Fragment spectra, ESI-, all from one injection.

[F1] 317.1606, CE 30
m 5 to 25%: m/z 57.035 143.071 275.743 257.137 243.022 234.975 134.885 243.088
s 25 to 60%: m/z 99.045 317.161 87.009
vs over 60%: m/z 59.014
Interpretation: Ion formula C15H25O7-; adduct and structure open. Retention time: 10.0 min.
Assigned peaks: 317.161 C15H25O7- precursor; 243.088 C11H15O6- (loss of C4H10O); 143.071 C7H11O3- (loss of C8H14O4); 99.045 C5H7O2-; 87.009 C3H3O3-; 59.014 C2H3O2-; 57.035 C3H5O-

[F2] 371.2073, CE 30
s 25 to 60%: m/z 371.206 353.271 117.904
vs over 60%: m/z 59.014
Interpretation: Ion formula C19H31O7-; adduct and structure open. Retention time: 10.0 min.
Assigned peaks: 371.206 C19H31O7- precursor; 59.014 C2H3O2-

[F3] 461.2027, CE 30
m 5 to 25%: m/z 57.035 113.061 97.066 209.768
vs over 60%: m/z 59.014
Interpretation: Ion formula C21H33O11-; adduct and structure open. Retention time: 10.0 min.
Assigned peaks: 113.061 C6H9O2-; 97.066 C6H9O-; 59.014 C2H3O2-; 57.035 C3H5O-

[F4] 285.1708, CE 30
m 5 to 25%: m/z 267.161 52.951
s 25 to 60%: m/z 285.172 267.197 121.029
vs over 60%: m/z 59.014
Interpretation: Ion formula C15H25O5-; adduct and structure open. Retention time: 10.0 min.
Assigned peaks: 285.172 C15H25O5- precursor; 121.029 C7H5O2- (loss of C8H20O3); 59.014 C2H3O2-

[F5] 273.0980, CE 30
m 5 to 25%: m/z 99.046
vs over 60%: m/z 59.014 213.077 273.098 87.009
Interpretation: Ion formula C12H17O7-; adduct and structure open. Retention time: 10.0 min.
Assigned peaks: 273.098 C12H17O7- precursor; 213.077 C10H13O5- (loss of C2H4O2); 99.046 C5H7O2- (loss of C7H10O5); 87.009 C3H3O3- (loss of C9H14O4); 59.014 C2H3O2-

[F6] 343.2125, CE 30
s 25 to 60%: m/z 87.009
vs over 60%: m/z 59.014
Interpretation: Ion formula C18H31O6-; adduct and structure open. Retention time: 10.0 min.
Assigned peaks: 87.009 C3H3O3-; 59.014 C2H3O2-

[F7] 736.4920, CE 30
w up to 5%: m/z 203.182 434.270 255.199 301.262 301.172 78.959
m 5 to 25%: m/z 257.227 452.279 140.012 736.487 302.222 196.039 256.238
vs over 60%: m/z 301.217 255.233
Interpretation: Level 3: PE 16:0_20:5 | C41H72NO8P | [M-H]-. Retention time: 10.0 min.
Assigned peaks: 736.487 C41H71NO8P- precursor; 452.279 C21H43NO7P-; 301.217 C20H29O2-; 257.227 C19H29-; 255.233 C16H31O2-; 196.039 C5H11NO5P-; 140.012 C2H7NO4P-

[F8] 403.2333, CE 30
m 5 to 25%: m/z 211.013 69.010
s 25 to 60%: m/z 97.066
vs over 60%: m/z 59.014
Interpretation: Ion formula C20H35O8-; adduct and structure open. Retention time: 10.0 min.
Assigned peaks: 97.066 C6H9O-; 59.014 C2H3O2-

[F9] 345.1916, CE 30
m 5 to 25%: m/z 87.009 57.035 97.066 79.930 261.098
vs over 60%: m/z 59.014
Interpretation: Ion formula C17H29O7-; adduct and structure open. Retention time: 10.0 min.
Assigned peaks: 261.098 C11H17O7- (loss of C6H12); 97.066 C6H9O-; 87.009 C3H3O3-; 59.014 C2H3O2-; 57.035 C3H5O-

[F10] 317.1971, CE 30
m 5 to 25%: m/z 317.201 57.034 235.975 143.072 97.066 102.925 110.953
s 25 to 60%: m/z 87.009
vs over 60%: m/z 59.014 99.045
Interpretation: Ion formula C16H29O6-; adduct and structure open. Retention time: 10.0 min.
Assigned peaks: 317.201 C16H29O6- precursor; 143.072 C7H11O3- (loss of C9H18O3); 99.045 C5H7O2-; 97.066 C6H9O-; 87.009 C3H3O3-; 59.014 C2H3O2-; 57.034 C3H5O-

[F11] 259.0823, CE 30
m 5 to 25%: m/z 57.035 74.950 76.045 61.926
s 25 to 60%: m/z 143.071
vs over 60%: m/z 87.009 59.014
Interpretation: Ion formula C11H15O7-; adduct and structure open. Retention time: 10.0 min.
Assigned peaks: 143.071 C7H11O3- (loss of C4H4O4); 87.009 C3H3O3- (loss of C8H12O4); 59.014 C2H3O2-; 57.035 C3H5O-

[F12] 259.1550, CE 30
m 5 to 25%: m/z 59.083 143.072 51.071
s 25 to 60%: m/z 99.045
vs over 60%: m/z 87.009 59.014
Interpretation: Ion formula C13H23O5-; adduct and structure open. Retention time: 10.0 min.
Assigned peaks: 143.072 C7H11O3- (loss of C6H12O2); 99.045 C5H7O2- (loss of C8H16O3); 87.009 C3H3O3- (loss of C10H20O2); 59.014 C2H3O2-

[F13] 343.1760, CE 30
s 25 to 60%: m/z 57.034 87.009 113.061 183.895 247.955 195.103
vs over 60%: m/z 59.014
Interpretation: Ion formula C17H27O7-; adduct and structure open. Retention time: 10.0 min.
Assigned peaks: 195.103 C11H15O3- (loss of C6H12O4); 113.061 C6H9O2-; 87.009 C3H3O3-; 59.014 C2H3O2-; 57.034 C3H5O-

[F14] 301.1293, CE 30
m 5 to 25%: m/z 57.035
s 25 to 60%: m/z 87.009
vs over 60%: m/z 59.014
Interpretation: Ion formula C14H21O7-; adduct and structure open. Retention time: 10.0 min.
Assigned peaks: 87.009 C3H3O3-; 59.014 C2H3O2-; 57.035 C3H5O-

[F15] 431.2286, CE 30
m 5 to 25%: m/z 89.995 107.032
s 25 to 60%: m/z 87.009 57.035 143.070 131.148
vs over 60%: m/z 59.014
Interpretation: Ion formula C21H35O9-; adduct and structure open. Retention time: 10.0 min.
Assigned peaks: 87.009 C3H3O3-; 59.014 C2H3O2-; 57.035 C3H5O-

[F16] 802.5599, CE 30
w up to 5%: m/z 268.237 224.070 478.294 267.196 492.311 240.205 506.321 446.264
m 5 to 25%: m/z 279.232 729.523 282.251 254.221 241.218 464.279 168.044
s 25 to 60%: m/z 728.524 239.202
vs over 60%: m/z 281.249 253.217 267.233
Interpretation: Lipid: PC 33:2 (C41H78NO8P, [M+CH3COO]-). Retention time: 10.0 min.
Assigned peaks: 728.524 C40H75NO8P- (loss of C3H6O2); 464.279 C22H43NO7P-; 281.249 C18H33O2-; 279.232 C18H31O2-; 267.233 C17H31O2-; 253.217 C16H29O2-; 241.218 C15H29O2-; 239.202 C15H27O2-; 224.070 C7H15NO5P-; 168.044 C4H11NO4P-

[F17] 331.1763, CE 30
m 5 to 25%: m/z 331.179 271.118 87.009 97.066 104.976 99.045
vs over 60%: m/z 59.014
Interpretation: Ion formula C16H27O7-; adduct and structure open. Retention time: 10.0 min.
Assigned peaks: 331.179 C16H27O7- precursor; 271.118 C13H19O6- (loss of C3H8O); 99.045 C5H7O2-; 97.066 C6H9O-; 87.009 C3H3O3-; 59.014 C2H3O2-

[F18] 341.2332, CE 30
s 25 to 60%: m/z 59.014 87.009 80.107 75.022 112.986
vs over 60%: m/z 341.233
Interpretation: Ion formula C19H33O5-; adduct and structure open. Retention time: 10.0 min.
Assigned peaks: 341.233 C19H33O5- precursor; 87.009 C3H3O3-; 59.014 C2H3O2-

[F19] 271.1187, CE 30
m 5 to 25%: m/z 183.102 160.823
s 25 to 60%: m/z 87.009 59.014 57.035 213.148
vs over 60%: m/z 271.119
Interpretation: Tentative composition C13H19O6-. Retention time: 10.0 min.
Assigned peaks: 271.119 C13H19O6- precursor; 183.102 C10H15O3- (loss of C3H4O3); 87.009 C3H3O3- (loss of C10H16O3); 59.014 C2H3O2-; 57.035 C3H5O-

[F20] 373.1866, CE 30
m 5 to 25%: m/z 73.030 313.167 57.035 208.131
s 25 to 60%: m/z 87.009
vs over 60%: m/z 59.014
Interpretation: Ion formula C18H29O8-; adduct and structure open. Retention time: 10.0 min.
Assigned peaks: 87.009 C3H3O3-; 73.030 C3H5O2-; 59.014 C2H3O2-; 57.035 C3H5O-

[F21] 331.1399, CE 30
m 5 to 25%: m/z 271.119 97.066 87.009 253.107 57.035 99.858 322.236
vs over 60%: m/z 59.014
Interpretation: Ion formula C15H23O8-; adduct and structure open. Retention time: 10.0 min.
Assigned peaks: 271.119 C13H19O6- (loss of C2H4O2); 97.066 C6H9O-; 87.009 C3H3O3-; 59.014 C2H3O2-; 57.035 C3H5O-

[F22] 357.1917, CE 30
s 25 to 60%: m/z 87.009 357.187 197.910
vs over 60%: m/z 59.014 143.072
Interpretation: Ion formula C18H29O7-; adduct and structure open. Retention time: 10.0 min.
Assigned peaks: 143.072 C7H11O3-; 87.009 C3H3O3-; 59.014 C2H3O2-

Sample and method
Organism or sample type: Caenorhabditis elegans
Instrument: Thermo Orbitrap ID-X Tribrid
Run details: time: day 1 adult; genotype: osm-8(dr170) mutant; medium: NGM plates with OP50, 51 mM NaCl; material: whole worms (day 1 adults); method: negative mode lipidomics, C18; sample source: C.Elegans tissue
Dataset: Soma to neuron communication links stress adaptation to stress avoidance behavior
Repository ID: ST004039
